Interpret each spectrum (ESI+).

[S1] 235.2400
strong (>30%): 118.122 [C6H16NO+]
weak (<5%): 179.106
Ion formula C12H31N2O2+; adduct and structure open. tR 4548 s.

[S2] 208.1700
strong (>30%): 208.169 [C13H22NO+ precursor]
weak (<5%): 166.122 [C10H16NO+] 166.159 [C11H20N+]
Ion formula C13H22NO+; adduct and structure open. tR 4570 s.

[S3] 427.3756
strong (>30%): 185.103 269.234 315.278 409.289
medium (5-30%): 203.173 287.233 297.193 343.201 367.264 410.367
No confident match or formula. tR 4852 s.

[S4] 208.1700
strong (>30%): 208.169 [C13H22NO+ precursor]
weak (<5%): 166.122 [C10H16NO+] 166.158 [C11H20N+]
Ion formula C13H22NO+; adduct and structure open. tR 5171 s.

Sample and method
Organism: Homo sapiens
Instrument: LTQ Orbitrap Velos
Preparation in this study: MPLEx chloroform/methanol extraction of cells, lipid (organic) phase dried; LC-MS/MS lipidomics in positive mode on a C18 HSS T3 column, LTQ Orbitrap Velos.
Time: 36 h
Method: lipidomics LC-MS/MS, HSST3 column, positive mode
Treatment: icMERS-CoV infection
Material: primary lung fibroblasts
Study: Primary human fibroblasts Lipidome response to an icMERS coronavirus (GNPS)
